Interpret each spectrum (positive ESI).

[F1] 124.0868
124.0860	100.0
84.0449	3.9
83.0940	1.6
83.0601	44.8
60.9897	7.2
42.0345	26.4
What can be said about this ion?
Composition C6H10N3+; not identified further. Estimated probability 1.00. It comes off at 3662 s.
Annotated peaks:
  m/z 42.0345 C2H4N+ (loss of C4H6N2)
  m/z 83.0601 C4H7N2+ (loss of C2H3N)
  m/z 124.0860 C6H10N3+ (precursor)

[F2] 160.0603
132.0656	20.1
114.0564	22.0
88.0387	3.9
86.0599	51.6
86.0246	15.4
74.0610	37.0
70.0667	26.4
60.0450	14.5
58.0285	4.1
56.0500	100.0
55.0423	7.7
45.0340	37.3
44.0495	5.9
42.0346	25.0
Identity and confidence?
Composition C6H10NO4+; not identified further. Likely class: Carboxylic acids and derivatives. Estimated probability 0.99. It comes off at 3671 s.
Annotated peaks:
  m/z 42.0346 C2H4N+ (loss of C4H6O4)
  m/z 44.0495 C2H6N+ (loss of C4H4O4)
  m/z 45.0340 C2H5O+ (loss of C4H5NO3)
  m/z 56.0500 C3H6N+ (loss of C3H4O4)
  m/z 58.0285 C2H4NO+ (loss of C4H6O3)
  m/z 60.0450 C2H6NO+ (loss of C4H4O3)
  m/z 74.0610 C3H8NO+ (loss of C3H2O3)
  m/z 86.0246 C3H4NO2+ (loss of C3H6O2)
  m/z 86.0599 C4H8NO+ (loss of C2H2O3)
  m/z 132.0656 C5H10NO3+ (loss of CO)

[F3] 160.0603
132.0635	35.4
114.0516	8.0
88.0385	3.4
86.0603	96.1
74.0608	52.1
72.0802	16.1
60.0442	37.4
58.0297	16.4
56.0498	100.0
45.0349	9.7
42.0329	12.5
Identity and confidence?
Composition C6H10NO4+; not identified further. Likely class: Carboxylic acids and derivatives. Estimated probability 0.99. It comes off at 3672 s.
Annotated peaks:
  m/z 42.0329 C2H4N+ (loss of C4H6O4)
  m/z 56.0498 C3H6N+ (loss of C3H4O4)
  m/z 58.0297 C2H4NO+ (loss of C4H6O3)
  m/z 60.0442 C2H6NO+ (loss of C4H4O3)
  m/z 72.0802 C4H10N+ (loss of C2O4)
  m/z 74.0608 C3H8NO+ (loss of C3H2O3)
  m/z 86.0603 C4H8NO+ (loss of C2H2O3)

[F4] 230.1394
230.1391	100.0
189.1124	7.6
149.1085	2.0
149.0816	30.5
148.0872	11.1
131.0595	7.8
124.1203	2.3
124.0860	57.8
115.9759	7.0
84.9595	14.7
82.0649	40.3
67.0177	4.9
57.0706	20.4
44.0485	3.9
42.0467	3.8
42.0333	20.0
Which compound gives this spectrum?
Composition C12H16N5+; not identified further. Likely class: Diazines. Estimated probability 0.94. It comes off at 3675 s.
Annotated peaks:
  m/z 42.0333 C2H4N+ (loss of C10H12N4)
  m/z 44.0485 C2H6N+ (loss of C10H10N4)
  m/z 57.0706 C4H9+ (loss of C8H7N5)
  m/z 82.0649 C5H8N+ (loss of C7H8N4)
  m/z 124.0860 C6H10N3+ (loss of C6H6N2)
  m/z 131.0595 C8H7N2+ (loss of C4H9N3)
  m/z 148.0872 C8H10N3+ (loss of C4H6N2)
  m/z 149.0816 C7H9N4+ (loss of C5H7N)
  m/z 189.1124 C10H13N4+ (loss of C2H3N)
  m/z 230.1391 C12H16N5+ (precursor)

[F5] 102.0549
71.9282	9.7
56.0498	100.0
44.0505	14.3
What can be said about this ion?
Likely formula C4H7NO2 ([M+H]+, ion C4H8NO2+). Estimated probability 0.93. It comes off at 3677 s.
Ranked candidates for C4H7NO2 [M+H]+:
  2-aminobut-3-enoic acid, C=CC(N)C(=O)O: 4%
  1-(aziridin-1-yl)-2-hydroxyethanone, O=C(CO)N1CC1 (in silico): 3%
  Homoserine lactone, NC1CCOC1=O: 3%
  not listed: 90%
Annotated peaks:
  m/z 44.0505 C2H6N+ (loss of C2H2O2)
  m/z 56.0498 C3H6N+ (loss of CH2O2)

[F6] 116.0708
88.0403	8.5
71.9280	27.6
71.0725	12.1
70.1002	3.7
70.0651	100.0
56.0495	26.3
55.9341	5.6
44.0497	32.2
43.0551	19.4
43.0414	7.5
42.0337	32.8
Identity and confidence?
Composition C5H10NO2+; not identified further. Estimated probability 1.00. It comes off at 3679 s.
Annotated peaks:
  m/z 42.0337 C2H4N+ (loss of C3H6O2)
  m/z 43.0551 C3H7+ (loss of C2H3NO2)
  m/z 44.0497 C2H6N+ (loss of C3H4O2)
  m/z 56.0495 C3H6N+ (loss of C2H4O2)
  m/z 70.0651 C4H8N+ (loss of CH2O2)

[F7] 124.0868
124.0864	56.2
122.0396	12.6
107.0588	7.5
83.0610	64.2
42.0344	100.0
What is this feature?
Composition C6H10N3+; not identified further. Estimated probability 1.00. It comes off at 3694 s.
Annotated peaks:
  m/z 42.0344 C2H4N+ (loss of C4H6N2)
  m/z 83.0610 C4H7N2+ (loss of C2H3N)
  m/z 124.0864 C6H10N3+ (precursor)

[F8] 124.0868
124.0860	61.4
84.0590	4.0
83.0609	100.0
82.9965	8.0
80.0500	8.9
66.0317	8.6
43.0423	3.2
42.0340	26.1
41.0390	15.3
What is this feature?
Composition C6H10N3+; not identified further. Estimated probability 0.99. It comes off at 3696 s.
Annotated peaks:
  m/z 41.0390 C3H5+ (loss of C3H5N3)
  m/z 42.0340 C2H4N+ (loss of C4H6N2)
  m/z 80.0500 C5H6N+ (loss of CH4N2)
  m/z 83.0609 C4H7N2+ (loss of C2H3N)
  m/z 124.0860 C6H10N3+ (precursor)

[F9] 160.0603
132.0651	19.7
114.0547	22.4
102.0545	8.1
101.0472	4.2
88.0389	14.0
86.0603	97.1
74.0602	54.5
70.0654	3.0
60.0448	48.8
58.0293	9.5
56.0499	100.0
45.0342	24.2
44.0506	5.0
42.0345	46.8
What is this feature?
Likely formula C6H9NO4 ([M+H]+, ion C6H10NO4+). Likely class: Carboxylic acids and derivatives. Estimated probability 0.96. It comes off at 3714 s.
Ranked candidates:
  2-(2-oxomorpholin-4-yl)acetic acid, O=C(O)CN1CCOC(=O)C1 as [M+H]+: 24%
  N-(2-hydroxyethyl)iminodiacetic acid, O=C(O)CN(CCO)CC(=O)O as [M+H-H2O]+: 23%
  4-(2-hydroxyethyl)morpholine-2,5-dione, O=C1CN(CCO)C(=O)CO1 as [M+H]+: 7%
  not listed: 46%
Annotated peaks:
  m/z 42.0345 C2H4N+ (loss of C4H6O4)
  m/z 45.0342 C2H5O+ (loss of C4H5NO3)
  m/z 56.0499 C3H6N+ (loss of C3H4O4)
  m/z 58.0293 C2H4NO+ (loss of C4H6O3)
  m/z 60.0448 C2H6NO+ (loss of C4H4O3)
  m/z 74.0602 C3H8NO+ (loss of C3H2O3)
  m/z 86.0603 C4H8NO+ (loss of C2H2O3)
  m/z 88.0389 C3H6NO2+ (loss of C3H4O2)
  m/z 102.0545 C4H8NO2+ (loss of C2H2O2)
  m/z 114.0547 C5H8NO2+ (loss of CH2O2)
  m/z 132.0651 C5H10NO3+ (loss of CO)

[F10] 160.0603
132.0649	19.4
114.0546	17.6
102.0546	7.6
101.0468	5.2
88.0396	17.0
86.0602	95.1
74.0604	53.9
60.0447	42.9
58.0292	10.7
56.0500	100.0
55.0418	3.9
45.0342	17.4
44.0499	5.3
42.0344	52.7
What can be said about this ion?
Composition C6H10NO4+; not identified further. Likely class: Carboxylic acids and derivatives. May be an in-source fragment. Estimated probability 0.99. It comes off at 3715 s.
Annotated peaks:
  m/z 42.0344 C2H4N+ (loss of C4H6O4)
  m/z 44.0499 C2H6N+ (loss of C4H4O4)
  m/z 45.0342 C2H5O+ (loss of C4H5NO3)
  m/z 56.0500 C3H6N+ (loss of C3H4O4)
  m/z 58.0292 C2H4NO+ (loss of C4H6O3)
  m/z 60.0447 C2H6NO+ (loss of C4H4O3)
  m/z 74.0604 C3H8NO+ (loss of C3H2O3)
  m/z 86.0602 C4H8NO+ (loss of C2H2O3)
  m/z 88.0396 C3H6NO2+ (loss of C3H4O2)
  m/z 102.0546 C4H8NO2+ (loss of C2H2O2)
  m/z 114.0546 C5H8NO2+ (loss of CH2O2)
  m/z 132.0649 C5H10NO3+ (loss of CO)

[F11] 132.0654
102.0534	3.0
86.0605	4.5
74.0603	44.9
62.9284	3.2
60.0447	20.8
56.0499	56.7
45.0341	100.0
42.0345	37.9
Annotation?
Composition C5H10NO3+; not identified further. Estimated probability 0.95. It comes off at 3717 s.
Annotated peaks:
  m/z 42.0345 C2H4N+ (loss of C3H6O3)
  m/z 45.0341 C2H5O+ (loss of C3H5NO2)
  m/z 56.0499 C3H6N+ (loss of C2H4O3)
  m/z 60.0447 C2H6NO+ (loss of C3H4O2)
  m/z 74.0603 C3H8NO+ (loss of C2H2O2)
  m/z 86.0605 C4H8NO+ (loss of CH2O2)

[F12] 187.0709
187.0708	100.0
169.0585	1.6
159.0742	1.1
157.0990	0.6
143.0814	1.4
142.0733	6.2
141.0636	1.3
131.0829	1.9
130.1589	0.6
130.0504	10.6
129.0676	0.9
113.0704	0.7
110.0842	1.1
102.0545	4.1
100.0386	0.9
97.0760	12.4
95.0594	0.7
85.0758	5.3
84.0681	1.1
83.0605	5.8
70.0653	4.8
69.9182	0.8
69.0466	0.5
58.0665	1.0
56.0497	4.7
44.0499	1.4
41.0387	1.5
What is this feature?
Composition C7H11N2O4+; not identified further. Likely class: Carboxylic acids and derivatives. Estimated probability 0.99. It comes off at 3719 s.
Annotated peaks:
  m/z 41.0387 C3H5+ (loss of C4H6N2O4)
  m/z 44.0499 C2H6N+ (loss of C5H5NO4)
  m/z 56.0497 C3H6N+ (loss of C4H5NO4)
  m/z 70.0653 C4H8N+ (loss of C3H3NO4)
  m/z 83.0605 C4H7N2+ (loss of C3H4O4)
  m/z 85.0758 C4H9N2+ (loss of C3H2O4)
  m/z 95.0594 C5H7N2+ (loss of C2H4O4)
  m/z 97.0760 C5H9N2+ (loss of C2H2O4)
  m/z 100.0386 C4H6NO2+ (loss of C3H5NO2)
  m/z 102.0545 C4H8NO2+ (loss of C3H3NO2)
  m/z 113.0704 C5H9N2O+ (loss of C2H2O3)
  m/z 130.0504 C5H8NO3+ (loss of C2H3NO)
  m/z 143.0814 C6H11N2O2+ (loss of CO2)
  m/z 187.0708 C7H11N2O4+ (precursor)

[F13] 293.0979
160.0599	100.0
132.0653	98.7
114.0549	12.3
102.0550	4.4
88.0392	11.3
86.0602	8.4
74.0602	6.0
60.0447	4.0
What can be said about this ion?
[M+H]+ of EDTA (C10H16N2O8); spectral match. O=C(O)CN(CCN(CC(=O)O)CC(=O)O)CC(=O)O No standard was run, so an isomer is possible. Belongs to Carboxylic acids and derivatives. It comes off at 3721 s.
Annotated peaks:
  m/z 60.0447 C2H6NO+
  m/z 74.0602 C3H8NO+
  m/z 86.0602 C4H8NO+
  m/z 88.0392 C3H6NO2+
  m/z 102.0550 C4H8NO2+ (loss of C6H9NO6)
  m/z 114.0549 C5H8NO2+ (loss of C5H9NO6)
  m/z 132.0653 C5H10NO3+ (loss of C5H7NO5)
  m/z 160.0599 C6H10NO4+ from *CCN(CC(=O)O)CC(=O)O

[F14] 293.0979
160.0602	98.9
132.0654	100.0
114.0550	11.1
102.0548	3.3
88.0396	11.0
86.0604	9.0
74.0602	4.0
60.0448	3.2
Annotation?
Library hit: EDTA; C10H16N2O8; [M+H]+; C(=O)(O)CN(CCN(CC(=O)O)CC(=O)O)CC(=O)O. Belongs to Carboxylic acids and derivatives. It comes off at 3723 s.
Annotated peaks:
  m/z 60.0448 C2H6NO+
  m/z 74.0602 C3H8NO+
  m/z 86.0604 C4H8NO+
  m/z 88.0396 C3H6NO2+
  m/z 102.0548 C4H8NO2+ (loss of C6H9NO6)
  m/z 114.0550 C5H8NO2+ (loss of C5H9NO6)
  m/z 132.0654 C5H10NO3+ (loss of C5H7NO5)
  m/z 160.0602 C6H10NO4+ from *CCN(CC(=O)O)CC(=O)O

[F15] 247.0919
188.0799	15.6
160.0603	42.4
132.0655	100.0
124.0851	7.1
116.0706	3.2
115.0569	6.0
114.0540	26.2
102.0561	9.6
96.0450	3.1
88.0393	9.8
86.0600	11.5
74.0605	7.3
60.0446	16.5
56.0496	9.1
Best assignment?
Composition C9H15N2O6+; not identified further. Likely class: Carboxylic acids and derivatives. Estimated probability 1.00. It comes off at 3725 s.
Ranked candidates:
  O=C(O)CN(CO)CCN(CC(=O)O)CC(=O)O as [M+H-H2O]+: 17%
  C=[N+](CCN(CC(=O)O)CC(=O)O)CC(=O)O as [M]+: 6%
  not listed: 77%
Annotated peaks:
  m/z 56.0496 C3H6N+ (loss of C6H9NO6)
  m/z 60.0446 C2H6NO+ (loss of C7H9NO5)
  m/z 74.0605 C3H8NO+ (loss of C6H7NO5)
  m/z 86.0600 C4H8NO+ (loss of C5H7NO5)
  m/z 88.0393 C3H6NO2+ (loss of C6H9NO4)
  m/z 114.0540 C5H8NO2+ (loss of C4H7NO4)
  m/z 132.0655 C5H10NO3+ (loss of C4H5NO3)
  m/z 160.0603 C6H10NO4+ (loss of C3H5NO2)

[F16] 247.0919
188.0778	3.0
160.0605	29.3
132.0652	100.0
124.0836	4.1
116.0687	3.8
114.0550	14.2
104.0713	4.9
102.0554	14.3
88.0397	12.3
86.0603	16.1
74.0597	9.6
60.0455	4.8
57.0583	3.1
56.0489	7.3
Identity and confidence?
Composition C9H15N2O6+; not identified further. Likely class: Carboxylic acids and derivatives. Estimated probability 1.00. It comes off at 3727 s.
Ranked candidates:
  O=C(O)CN(CO)CCN(CC(=O)O)CC(=O)O as [M+H-H2O]+: 17%
  C=[N+](CCN(CC(=O)O)CC(=O)O)CC(=O)O as [M]+: 6%
  not listed: 77%
Annotated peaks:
  m/z 56.0489 C3H6N+ (loss of C6H9NO6)
  m/z 74.0597 C3H8NO+ (loss of C6H7NO5)
  m/z 86.0603 C4H8NO+ (loss of C5H7NO5)
  m/z 88.0397 C3H6NO2+ (loss of C6H9NO4)
  m/z 102.0554 C4H8NO2+ (loss of C5H7NO4)
  m/z 104.0713 C4H10NO2+ (loss of C5H5NO4)
  m/z 114.0550 C5H8NO2+ (loss of C4H7NO4)
  m/z 132.0652 C5H10NO3+ (loss of C4H5NO3)
  m/z 160.0605 C6H10NO4+ (loss of C3H5NO2)

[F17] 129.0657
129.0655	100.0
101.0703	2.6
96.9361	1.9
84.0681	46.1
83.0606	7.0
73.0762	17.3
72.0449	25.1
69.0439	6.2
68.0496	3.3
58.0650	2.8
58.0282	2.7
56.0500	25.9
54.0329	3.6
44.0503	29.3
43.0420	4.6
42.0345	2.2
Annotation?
Likely formula C5H8N2O2 ([M+H]+, ion C5H9N2O2+). Likely class: Carboxylic acids and derivatives. Estimated probability 0.96. It comes off at 3727 s.
Ranked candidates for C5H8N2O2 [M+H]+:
  2-(4,5-dihydroimidazol-1-yl)acetic acid, O=C(O)CN1C=NCC1 (in silico): 13%
  1,2,3,6-tetrahydropyrazine-5-carboxylic acid, O=C(O)C1=NCCNC1: 5%
  3-methyl-4,5-dihydroimidazole-4-carboxylic acid, CN1C=NCC1C(=O)O: 4%
  1-methyl-4,5-dihydroimidazole-4-carboxylic acid, CN1C=NC(C(=O)O)C1: 4%
  not listed: 74%
Annotated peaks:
  m/z 42.0345 C2H4N+ (loss of C3H5NO2)
  m/z 44.0503 C2H6N+ (loss of C3H3NO2)
  m/z 54.0329 C3H4N+ (loss of C2H5NO2)
  m/z 56.0500 C3H6N+ (loss of C2H3NO2)
  m/z 58.0282 C2H4NO+ (loss of C3H5NO)
  m/z 58.0650 C3H8N+ (loss of C2HNO2)
  m/z 68.0496 C4H6N+ (loss of CH3NO2)
  m/z 69.0439 C3H5N2+ (loss of C2H4O2)
  m/z 72.0449 C3H6NO+ (loss of C2H3NO)
  m/z 73.0762 C3H9N2+ (loss of C2O2)
  m/z 83.0606 C4H7N2+ (loss of CH2O2)
  m/z 101.0703 C4H9N2O+ (loss of CO)
  m/z 129.0655 C5H9N2O2+ (precursor)

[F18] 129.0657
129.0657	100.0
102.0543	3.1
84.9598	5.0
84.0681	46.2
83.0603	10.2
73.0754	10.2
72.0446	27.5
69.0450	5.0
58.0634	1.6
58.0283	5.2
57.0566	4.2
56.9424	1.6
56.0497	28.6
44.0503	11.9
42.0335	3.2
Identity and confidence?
Likely formula C5H8N2O2 ([M+H]+, ion C5H9N2O2+). Likely class: Carboxylic acids and derivatives. Estimated probability 0.96. It comes off at 3728 s.
Ranked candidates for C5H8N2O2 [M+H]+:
  2-(4,5-dihydroimidazol-1-yl)acetic acid, O=C(O)CN1C=NCC1 (in silico): 13%
  1,2,3,6-tetrahydropyrazine-5-carboxylic acid, O=C(O)C1=NCCNC1: 5%
  3-methyl-4,5-dihydroimidazole-4-carboxylic acid, CN1C=NCC1C(=O)O: 4%
  1-methyl-4,5-dihydroimidazole-4-carboxylic acid, CN1C=NC(C(=O)O)C1: 4%
  not listed: 74%
Annotated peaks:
  m/z 42.0335 C2H4N+ (loss of C3H5NO2)
  m/z 44.0503 C2H6N+ (loss of C3H3NO2)
  m/z 56.0497 C3H6N+ (loss of C2H3NO2)
  m/z 58.0283 C2H4NO+ (loss of C3H5NO)
  m/z 69.0450 C3H5N2+ (loss of C2H4O2)
  m/z 72.0446 C3H6NO+ (loss of C2H3NO)
  m/z 73.0754 C3H9N2+ (loss of C2O2)
  m/z 83.0603 C4H7N2+ (loss of CH2O2)
  m/z 102.0543 C4H8NO2+ (loss of HCN)
  m/z 129.0657 C5H9N2O2+ (precursor)

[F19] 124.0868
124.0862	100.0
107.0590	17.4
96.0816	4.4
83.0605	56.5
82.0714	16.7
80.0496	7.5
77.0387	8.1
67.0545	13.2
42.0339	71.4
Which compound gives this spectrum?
Composition C6H10N3+; not identified further. Estimated probability 1.00. It comes off at 3739 s.
Annotated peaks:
  m/z 42.0339 C2H4N+ (loss of C4H6N2)
  m/z 67.0545 C5H7+ (loss of CH3N3)
  m/z 80.0496 C5H6N+ (loss of CH4N2)
  m/z 83.0605 C4H7N2+ (loss of C2H3N)
  m/z 124.0862 C6H10N3+ (precursor)

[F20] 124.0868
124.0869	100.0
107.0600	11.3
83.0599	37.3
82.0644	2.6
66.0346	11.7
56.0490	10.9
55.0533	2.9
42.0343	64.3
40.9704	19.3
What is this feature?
Composition C6H10N3+; not identified further. Estimated probability 1.00. It comes off at 3745 s.
Annotated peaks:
  m/z 42.0343 C2H4N+ (loss of C4H6N2)
  m/z 55.0533 C4H7+ (loss of C2H3N3)
  m/z 56.0490 C3H6N+ (loss of C3H4N2)
  m/z 66.0346 C4H4N+ (loss of C2H6N2)
  m/z 82.0644 C5H8N+ (loss of CH2N2)
  m/z 83.0599 C4H7N2+ (loss of C2H3N)
  m/z 107.0600 C6H7N2+ (loss of NH3)
  m/z 124.0869 C6H10N3+ (precursor)

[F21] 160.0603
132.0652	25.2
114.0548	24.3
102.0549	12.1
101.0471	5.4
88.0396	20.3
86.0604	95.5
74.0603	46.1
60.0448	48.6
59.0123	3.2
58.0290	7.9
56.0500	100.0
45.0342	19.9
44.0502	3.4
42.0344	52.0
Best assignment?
Likely formula C6H9NO4 ([M+H]+, ion C6H10NO4+). Likely class: Carboxylic acids and derivatives. Estimated probability 0.96. It comes off at 3746 s.
Ranked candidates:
  2-(2-oxomorpholin-4-yl)acetic acid, O=C(O)CN1CCOC(=O)C1 as [M+H]+: 24%
  N-(2-hydroxyethyl)iminodiacetic acid, O=C(O)CN(CCO)CC(=O)O as [M+H-H2O]+: 23%
  4-(2-hydroxyethyl)morpholine-2,5-dione, O=C1CN(CCO)C(=O)CO1 as [M+H]+: 7%
  not listed: 46%
Annotated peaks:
  m/z 42.0344 C2H4N+ (loss of C4H6O4)
  m/z 45.0342 C2H5O+ (loss of C4H5NO3)
  m/z 56.0500 C3H6N+ (loss of C3H4O4)
  m/z 58.0290 C2H4NO+ (loss of C4H6O3)
  m/z 60.0448 C2H6NO+ (loss of C4H4O3)
  m/z 74.0603 C3H8NO+ (loss of C3H2O3)
  m/z 86.0604 C4H8NO+ (loss of C2H2O3)
  m/z 88.0396 C3H6NO2+ (loss of C3H4O2)
  m/z 102.0549 C4H8NO2+ (loss of C2H2O2)
  m/z 114.0548 C5H8NO2+ (loss of CH2O2)
  m/z 132.0652 C5H10NO3+ (loss of CO)

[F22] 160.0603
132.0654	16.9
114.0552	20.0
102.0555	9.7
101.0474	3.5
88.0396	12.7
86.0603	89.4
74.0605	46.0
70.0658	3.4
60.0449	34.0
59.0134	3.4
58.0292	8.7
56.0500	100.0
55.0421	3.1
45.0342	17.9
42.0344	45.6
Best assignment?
Likely formula C6H9NO4 ([M+H]+, ion C6H10NO4+). Likely class: Carboxylic acids and derivatives. Estimated probability 0.96. It comes off at 3748 s.
Ranked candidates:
  2-(2-oxomorpholin-4-yl)acetic acid, O=C(O)CN1CCOC(=O)C1 as [M+H]+: 24%
  N-(2-hydroxyethyl)iminodiacetic acid, O=C(O)CN(CCO)CC(=O)O as [M+H-H2O]+: 23%
  4-(2-hydroxyethyl)morpholine-2,5-dione, O=C1CN(CCO)C(=O)CO1 as [M+H]+: 7%
  not listed: 46%
Annotated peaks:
  m/z 42.0344 C2H4N+ (loss of C4H6O4)
  m/z 45.0342 C2H5O+ (loss of C4H5NO3)
  m/z 56.0500 C3H6N+ (loss of C3H4O4)
  m/z 58.0292 C2H4NO+ (loss of C4H6O3)
  m/z 60.0449 C2H6NO+ (loss of C4H4O3)
  m/z 74.0605 C3H8NO+ (loss of C3H2O3)
  m/z 86.0603 C4H8NO+ (loss of C2H2O3)
  m/z 88.0396 C3H6NO2+ (loss of C3H4O2)
  m/z 102.0555 C4H8NO2+ (loss of C2H2O2)
  m/z 114.0552 C5H8NO2+ (loss of CH2O2)
  m/z 132.0654 C5H10NO3+ (loss of CO)

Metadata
Organism or sample type: Homo sapiens
MS platform: 6545 Q-TOF LC/MS
Study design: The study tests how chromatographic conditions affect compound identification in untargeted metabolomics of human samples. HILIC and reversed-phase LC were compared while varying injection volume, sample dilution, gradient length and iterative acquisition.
Sample: dose: 8 uL injection
Study: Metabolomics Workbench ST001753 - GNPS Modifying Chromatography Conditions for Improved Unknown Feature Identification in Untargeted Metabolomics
Tags: GNPS
Accession: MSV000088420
